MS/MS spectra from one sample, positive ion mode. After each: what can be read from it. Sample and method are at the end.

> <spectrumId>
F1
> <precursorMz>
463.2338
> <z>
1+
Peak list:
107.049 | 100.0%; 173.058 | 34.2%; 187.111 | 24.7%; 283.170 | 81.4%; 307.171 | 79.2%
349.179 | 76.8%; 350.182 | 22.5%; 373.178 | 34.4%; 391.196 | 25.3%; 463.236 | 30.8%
Ion C25H35O8+, likely [M+H]+ of C25H34O8; structure open. Estimated probability 0.97. Retention time: 207 s.
Possible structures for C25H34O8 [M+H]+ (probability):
OCC1OC(OC(CCCCc2ccc(O)cc2)CCc2ccc(O)cc2)C(O)C(O)C1O, p=0.10
other, p=0.90
Peaks:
463.236 C25H35O8+ precursor
373.178 C25H25O3+ (loss of H10O5)
349.179 C23H25O3+ (loss of C2H10O5)
283.170 C19H23O2+ (loss of C6H12O6)
187.111 C13H15O+
107.049 C7H7O+

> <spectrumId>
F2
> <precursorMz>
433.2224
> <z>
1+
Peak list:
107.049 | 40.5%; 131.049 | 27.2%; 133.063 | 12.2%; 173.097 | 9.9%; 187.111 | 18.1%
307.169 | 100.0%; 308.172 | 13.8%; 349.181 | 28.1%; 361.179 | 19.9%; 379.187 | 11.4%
Ion C24H33O7+, likely [M+H]+ of C24H32O7; structure open. Estimated probability 0.99. Retention time: 207 s.
Peaks:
361.179 C24H25O3+ (loss of H8O4)
349.181 C23H25O3+ (loss of CH8O4)
307.169 C21H23O2+ (loss of C3H10O5)
187.111 C13H15O+
173.097 C12H13O+
131.049 C9H7O+
107.049 C7H7O+

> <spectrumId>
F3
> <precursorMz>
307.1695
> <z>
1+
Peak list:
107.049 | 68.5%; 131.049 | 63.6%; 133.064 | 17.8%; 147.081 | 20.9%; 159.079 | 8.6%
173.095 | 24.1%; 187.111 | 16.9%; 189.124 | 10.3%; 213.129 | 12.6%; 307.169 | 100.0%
The ion is C21H23O2+. May be an in-source fragment. Estimated probability 0.98. Retention time: 208 s.
Peaks:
307.169 C21H23O2+ precursor
187.111 C13H15O+ (loss of C8H8O)
173.095 C12H13O+ (loss of C9H10O)
147.081 C10H11O+ (loss of C11H12O)
133.064 C9H9O+ (loss of C12H14O)
131.049 C9H7O+ (loss of C12H16O)
107.049 C7H7O+

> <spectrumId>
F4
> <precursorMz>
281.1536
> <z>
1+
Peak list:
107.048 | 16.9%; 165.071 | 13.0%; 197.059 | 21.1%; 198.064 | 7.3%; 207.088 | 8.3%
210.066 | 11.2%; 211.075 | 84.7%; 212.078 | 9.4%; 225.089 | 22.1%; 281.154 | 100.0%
The ion is C19H21O2+. Estimated probability 0.99. Retention time: 210 s.
Possible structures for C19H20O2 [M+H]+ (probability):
4-O-Methylhonokiol, C=CCc1ccc(O)c(-c2ccc(OC)c(CC=C)c2)c1, p=0.33
6-prop-2-enoxy-1,5-bis(prop-2-enyl)naphthalen-2-ol, C=CCOc1ccc2c(CC=C)c(O)ccc2c1CC=C, p=0.13
2-(2-methoxy-5-prop-2-enylphenyl)-4-prop-2-enylphenol, C=CCc1ccc(O)c(-c2cc(CC=C)ccc2OC)c1, p=0.08
[1,1'-Biphenyl]-4-ol, 2'-methoxy-3,5'-di-2-propenyl-, C=CCc1ccc(OC)c(-c2ccc(O)c(CC=C)c2)c1, p=0.06
4-(4-methoxy-3-prop-2-enylphenyl)-2-prop-2-enylphenol, C=CCc1cc(-c2ccc(OC)c(CC=C)c2)ccc1O, p=0.05
other, p=0.35
Peaks:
281.154 C19H21O2+ precursor
211.075 C14H11O2+ (loss of C5H10)
197.059 C13H9O2+ (loss of C6H12)
107.048 C7H7O+ (loss of C12H14O)

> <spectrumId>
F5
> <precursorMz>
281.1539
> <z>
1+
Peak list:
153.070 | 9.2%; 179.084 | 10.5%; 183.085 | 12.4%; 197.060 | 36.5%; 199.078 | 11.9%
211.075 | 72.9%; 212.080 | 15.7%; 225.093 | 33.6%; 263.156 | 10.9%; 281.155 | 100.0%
The ion is C19H21O2+. Estimated probability 0.96. Retention time: 211 s.
Possible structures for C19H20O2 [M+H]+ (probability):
4-O-Methylhonokiol, C=CCc1ccc(O)c(-c2ccc(OC)c(CC=C)c2)c1, p=0.47
[1,1'-Biphenyl]-4-ol, 2'-methoxy-3,5'-di-2-propenyl-, C=CCc1ccc(OC)c(-c2ccc(O)c(CC=C)c2)c1, p=0.05
2-(2-methoxy-5-prop-2-enylphenyl)-4-prop-2-enylphenol, C=CCc1ccc(O)c(-c2cc(CC=C)ccc2OC)c1, p=0.05
other, p=0.43
Peaks:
281.155 C19H21O2+ precursor
211.075 C14H11O2+ (loss of C5H10)
197.060 C13H9O2+ (loss of C6H12)
153.070 C12H9+ (loss of C7H12O2)

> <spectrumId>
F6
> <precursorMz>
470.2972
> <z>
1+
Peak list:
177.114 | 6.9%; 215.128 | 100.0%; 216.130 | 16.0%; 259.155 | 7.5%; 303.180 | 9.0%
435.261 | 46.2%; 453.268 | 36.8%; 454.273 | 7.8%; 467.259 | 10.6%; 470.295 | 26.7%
Ion C21H44NO10+, likely [M+NH4]+ of C21H40O10; structure open. Estimated probability 0.95. Retention time: 213 s.
Possible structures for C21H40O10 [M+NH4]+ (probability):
O=C(O)CCCCCCCC(=O)OCCOCCOCCOCCOCCOCCO (in silico), p=0.17
other, p=0.83
Peaks:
470.295 C21H44NO10+ precursor
453.268 C21H41O10+ (loss of NH3)
215.128 C11H19O4+

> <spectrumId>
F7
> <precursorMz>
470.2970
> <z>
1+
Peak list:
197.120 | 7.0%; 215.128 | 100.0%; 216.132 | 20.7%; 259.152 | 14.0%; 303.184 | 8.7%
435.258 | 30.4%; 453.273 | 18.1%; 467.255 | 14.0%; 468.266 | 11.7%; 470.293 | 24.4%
Ion C21H44NO10+, likely [M+NH4]+ of C21H40O10; structure open. Estimated probability 0.93. Retention time: 214 s.
Possible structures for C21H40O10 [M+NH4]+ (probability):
O=C(O)CCCCCCCC(=O)OCCOCCOCCOCCOCCOCCO (in silico), p=0.17
other, p=0.83
Peaks:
470.293 C21H44NO10+ precursor
435.258 C21H39O9+ (loss of H2O + NH3)
215.128 C11H19O4+

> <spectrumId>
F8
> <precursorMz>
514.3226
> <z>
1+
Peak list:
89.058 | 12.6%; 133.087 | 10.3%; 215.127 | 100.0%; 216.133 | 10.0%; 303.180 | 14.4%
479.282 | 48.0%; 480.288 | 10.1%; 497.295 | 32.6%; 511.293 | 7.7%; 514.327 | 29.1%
Ion C23H48NO11+, likely [M+NH4]+ of C23H44O11; structure open. Estimated probability 0.91. Retention time: 217 s.
Possible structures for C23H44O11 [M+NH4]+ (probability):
O=C(O)CCCCCCCC(=O)OCCOCCOCCOCCOCCOCCOCCO (in silico), p=0.20
other, p=0.80
Peaks:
514.327 C23H48NO11+ precursor
497.295 C23H45O11+ (loss of NH3)
479.282 C23H43O10+ (loss of H2O + NH3)
215.127 C11H19O4+
133.087 C6H13O3+

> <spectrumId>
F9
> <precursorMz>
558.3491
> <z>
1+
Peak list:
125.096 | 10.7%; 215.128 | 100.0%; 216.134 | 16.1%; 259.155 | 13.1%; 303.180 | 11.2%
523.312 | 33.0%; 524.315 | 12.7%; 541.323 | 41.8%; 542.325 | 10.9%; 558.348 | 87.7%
Ion C25H52NO12+, likely [M+NH4]+ of C25H48O12; structure open. Estimated probability 0.94. Retention time: 220 s.
Possible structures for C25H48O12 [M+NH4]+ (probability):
O=C(O)CCCCCCCC(=O)OCCOCCOCCOCCOCCOCCOCCOCCO (in silico), p=0.15
O=C(CCCCCCCC(=O)OCCOCCOCCOCCO)OCCOCCOCCOCCO (in silico), p=0.06
other, p=0.79
Peaks:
558.348 C25H52NO12+ precursor
541.323 C25H49O12+ (loss of NH3)
523.312 C25H47O11+ (loss of H2O + NH3)
303.180 C15H27O6+
259.155 C16H21NO2+•
215.128 C11H19O4+
125.096 C8H13O+

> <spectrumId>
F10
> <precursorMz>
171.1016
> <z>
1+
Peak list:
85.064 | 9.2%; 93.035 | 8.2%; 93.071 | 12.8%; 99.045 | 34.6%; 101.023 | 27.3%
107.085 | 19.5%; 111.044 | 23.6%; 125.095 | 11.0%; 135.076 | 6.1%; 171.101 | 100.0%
Ion C9H15O3+, likely [M+H]+ of C9H14O3; structure open. Estimated probability 0.94. Retention time: 231 s.
Peaks:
171.101 C9H15O3+ precursor
125.095 C8H13O+ (loss of CH2O2)
111.044 C6H7O2+ (loss of C3H8O)
107.085 C8H11+ (loss of CH2O2 + H2O)
101.023 C4H5O3+ (loss of C5H10)
99.045 C5H7O2+ (loss of C4H8O)
85.064 C5H9O+ (loss of C4H6O2)

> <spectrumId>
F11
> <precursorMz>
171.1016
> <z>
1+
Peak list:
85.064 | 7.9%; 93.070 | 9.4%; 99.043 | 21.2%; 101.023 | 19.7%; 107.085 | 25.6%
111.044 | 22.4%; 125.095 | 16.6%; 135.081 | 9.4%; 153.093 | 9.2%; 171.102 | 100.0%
Ion C9H15O3+, likely [M+H]+ of C9H14O3; structure open. Estimated probability 0.93. Retention time: 232 s.
Peaks:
171.102 C9H15O3+ precursor
135.081 C9H11O+ (loss of 2 H2O)
125.095 C8H13O+ (loss of CH2O2)
111.044 C6H7O2+ (loss of C3H8O)
107.085 C8H11+ (loss of CH2O2 + H2O)
101.023 C4H5O3+ (loss of C5H10)
99.043 C5H7O2+ (loss of C4H8O)
93.070 C7H9+ (loss of C2H6O3)
85.064 C5H9O+ (loss of C4H6O2)

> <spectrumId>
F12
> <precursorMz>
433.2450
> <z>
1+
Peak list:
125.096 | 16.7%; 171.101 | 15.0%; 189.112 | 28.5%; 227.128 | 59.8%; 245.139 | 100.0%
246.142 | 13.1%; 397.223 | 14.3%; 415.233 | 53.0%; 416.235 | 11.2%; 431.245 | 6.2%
Tentative composition C21H37O9+. Retention time: 247 s.
Peaks:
415.233 C21H35O8+ (loss of H2O)
397.223 C21H33O7+ (loss of 2 H2O)
245.139 C12H21O5+ (loss of C9H16O4)
227.128 C12H19O4+
189.112 C9H17O4+
171.101 C9H15O3+
125.096 C8H13O+

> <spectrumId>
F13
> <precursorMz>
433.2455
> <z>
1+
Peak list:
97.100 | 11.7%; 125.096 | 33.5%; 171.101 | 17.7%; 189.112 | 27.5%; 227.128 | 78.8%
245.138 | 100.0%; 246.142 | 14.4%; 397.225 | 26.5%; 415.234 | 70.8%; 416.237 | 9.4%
Tentative composition C21H37O9+. Retention time: 248 s.
Peaks:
415.234 C21H35O8+ (loss of H2O)
245.138 C12H21O5+ (loss of C9H16O4)
227.128 C12H19O4+
189.112 C9H17O4+
171.101 C9H15O3+
125.096 C8H13O+
97.100 C7H13+

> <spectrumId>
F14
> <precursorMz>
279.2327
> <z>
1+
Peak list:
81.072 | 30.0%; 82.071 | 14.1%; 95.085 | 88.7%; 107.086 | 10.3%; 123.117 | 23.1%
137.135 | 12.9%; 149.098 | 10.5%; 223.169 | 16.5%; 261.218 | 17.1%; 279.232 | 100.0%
The ion is C18H31O2+. Estimated probability 0.95. Retention time: 345 s.
Peaks:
279.232 C18H31O2+ precursor
223.169 C14H23O2+ (loss of C4H8)
123.117 C9H15+ (loss of C9H16O2)
107.086 C8H11+ (loss of C10H20O2)
95.085 C7H11+ (loss of C11H20O2)

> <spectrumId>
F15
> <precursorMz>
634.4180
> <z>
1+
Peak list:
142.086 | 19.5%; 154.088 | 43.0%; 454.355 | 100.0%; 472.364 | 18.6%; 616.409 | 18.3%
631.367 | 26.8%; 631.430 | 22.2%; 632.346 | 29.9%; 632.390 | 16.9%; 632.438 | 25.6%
Ion C31H53FN9O4+; neutral C31H52FN9O4, RDBE 10; structure open. Retention time: 350 s.
Peaks:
616.409 C31H51FN9O3+ (loss of H2O)
154.088 C5H13FNO3+
142.086 C7H12NO2+

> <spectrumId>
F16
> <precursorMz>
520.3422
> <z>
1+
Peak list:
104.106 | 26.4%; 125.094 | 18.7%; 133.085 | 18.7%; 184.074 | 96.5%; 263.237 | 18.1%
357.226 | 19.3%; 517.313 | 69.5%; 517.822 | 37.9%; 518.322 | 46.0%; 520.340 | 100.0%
[M+H]+ of LPC 18:2, C26H50NO7P (rule-based lipid annotation). Retention time: 351 s.
Peaks:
520.340 C26H51NO7P+ precursor
263.237 C18H31O+
104.106 C5H14NO+

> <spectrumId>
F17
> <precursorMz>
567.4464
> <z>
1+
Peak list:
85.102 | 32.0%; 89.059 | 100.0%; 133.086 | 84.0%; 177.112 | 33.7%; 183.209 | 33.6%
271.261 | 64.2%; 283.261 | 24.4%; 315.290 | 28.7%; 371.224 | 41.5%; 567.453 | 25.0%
Ion C30H63O9+, likely [M+H]+ of C30H62O9; structure open. Estimated probability 0.95. Retention time: 418 s.
Possible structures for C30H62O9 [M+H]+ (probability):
CCCCCCCCCCCCCCOCCOCCOCCOCCOCCOCCOCCOCCO, p=0.41
CCCCCCCCCCCCCOCCOCCOCCOCCOCCOCCOCCOCCOC, p=0.08
other, p=0.51
Peaks:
315.290 C19H39O3+
283.261 C18H35O2+
177.112 C8H17O4+
133.086 C6H13O3+
89.059 C4H9O2+
85.102 C6H13+

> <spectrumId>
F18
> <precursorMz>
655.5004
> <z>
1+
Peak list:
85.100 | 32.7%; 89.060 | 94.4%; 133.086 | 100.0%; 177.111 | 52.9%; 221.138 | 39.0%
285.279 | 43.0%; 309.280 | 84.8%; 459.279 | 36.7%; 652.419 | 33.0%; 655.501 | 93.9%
Ion C34H71O11+, likely [M+H]+ of C34H70O11; structure open. Estimated probability 0.92. Retention time: 422 s.
Possible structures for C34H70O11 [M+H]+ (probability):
CCCCCCCCCCCCCCOCCOCCOCCOCCOCCOCCOCCOCCOCCOCCO, p=0.47
other, p=0.53
Peaks:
655.501 C34H71O11+ precursor
459.279 C20H43O11+ (loss of C14H28)
285.279 C18H37O2+
221.138 C10H21O5+
177.111 C8H17O4+
133.086 C6H13O3+
89.060 C4H9O2+

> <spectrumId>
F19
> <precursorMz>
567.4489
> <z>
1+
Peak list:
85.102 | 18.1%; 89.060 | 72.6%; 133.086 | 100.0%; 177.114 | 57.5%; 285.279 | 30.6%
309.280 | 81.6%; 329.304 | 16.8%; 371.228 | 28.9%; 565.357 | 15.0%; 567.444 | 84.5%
Ion C30H63O9+, likely [M+H]+ of C30H62O9; structure open. Estimated probability 0.92. Retention time: 424 s.
Possible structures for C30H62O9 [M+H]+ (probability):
CCCCCCCCCCCCCCOCCOCCOCCOCCOCCOCCOCCOCCO, p=0.49
other, p=0.51
Peaks:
567.444 C30H63O9+ precursor
371.228 C16H35O9+ (loss of C14H28)
329.304 C20H41O3+
285.279 C18H37O2+
133.086 C6H13O3+
89.060 C4H9O2+

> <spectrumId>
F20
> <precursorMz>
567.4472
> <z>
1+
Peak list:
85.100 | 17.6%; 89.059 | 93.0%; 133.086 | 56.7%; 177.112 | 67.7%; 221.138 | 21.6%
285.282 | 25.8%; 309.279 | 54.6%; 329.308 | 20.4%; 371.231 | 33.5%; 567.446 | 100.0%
Ion C30H63O9+, likely [M+H]+ of C30H62O9; structure open. Estimated probability 0.91. Retention time: 425 s.
Possible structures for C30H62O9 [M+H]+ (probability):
CCCCCCCCCCCCCCOCCOCCOCCOCCOCCOCCOCCOCCO, p=0.49
other, p=0.51
Peaks:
567.446 C30H63O9+ precursor
309.279 C20H37O2+
221.138 C10H21O5+
177.112 C8H17O4+
133.086 C6H13O3+
89.059 C4H9O2+

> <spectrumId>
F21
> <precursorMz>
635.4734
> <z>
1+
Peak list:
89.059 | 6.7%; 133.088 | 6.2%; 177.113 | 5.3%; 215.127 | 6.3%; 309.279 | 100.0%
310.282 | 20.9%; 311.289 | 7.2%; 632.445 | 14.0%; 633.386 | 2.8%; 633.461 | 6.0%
The ion is C34H67O10+. Another ion of the same compound would help confirm this. Estimated probability 0.94. Retention time: 448 s.
Peaks:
309.279 C20H37O2+
215.127 C11H19O4+

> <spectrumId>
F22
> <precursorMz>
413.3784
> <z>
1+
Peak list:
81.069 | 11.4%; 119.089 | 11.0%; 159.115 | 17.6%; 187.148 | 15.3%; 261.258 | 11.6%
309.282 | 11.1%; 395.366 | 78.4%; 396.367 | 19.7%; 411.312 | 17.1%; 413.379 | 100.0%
The ion is C29H49O+. Estimated probability 0.98. Retention time: 464 s.
Peaks:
413.379 C29H49O+ precursor
395.366 C29H47+ (loss of H2O)
261.258 C19H33+ (loss of C10H16O)
187.148 C14H19+
81.069 C6H9+

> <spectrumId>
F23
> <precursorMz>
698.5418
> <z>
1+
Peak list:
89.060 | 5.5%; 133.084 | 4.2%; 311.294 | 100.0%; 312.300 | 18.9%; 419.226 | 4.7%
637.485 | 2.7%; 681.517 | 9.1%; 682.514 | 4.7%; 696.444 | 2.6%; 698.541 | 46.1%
The ion is C36H76NO11+. Another ion of the same compound would help confirm this. Estimated probability 0.92. Retention time: 474 s.
Peaks:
698.541 C36H76NO11+ precursor
311.294 C20H39O2+
89.060 C4H9O2+

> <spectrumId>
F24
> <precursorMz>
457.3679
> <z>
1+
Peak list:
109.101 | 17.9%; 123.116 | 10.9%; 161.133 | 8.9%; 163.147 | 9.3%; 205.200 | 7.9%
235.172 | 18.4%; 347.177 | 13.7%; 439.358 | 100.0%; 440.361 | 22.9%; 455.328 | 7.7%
The ion is C30H49O3+. Estimated probability 1.00. Retention time: 498 s.
Possible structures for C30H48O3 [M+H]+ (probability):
Ganoderique acid Z, CC(=CCCC(C)C1CCC2(C)C3=C(CCC12C)C1(C)CCC(O)C(C)(C)C1CC3)C(=O)O, p=0.04
Bryonolic acid, CC1(C(=O)O)CCC2(C)CCC3(C)C4=C(CCC3(C)C2C1)C1(C)CCC(O)C(C)(C)C1CC4, p=0.04
Masticadienolic acid, CC(=CCCC(C)C1CCC2(C)C3=CCC4C(C)(C)C(O)CCC4(C)C3CCC12C)C(=O)O, p=0.03
other, p=0.89
Peaks:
439.358 C30H47O2+ (loss of H2O)
161.133 C12H17+
123.116 C9H15+
109.101 C8H13+
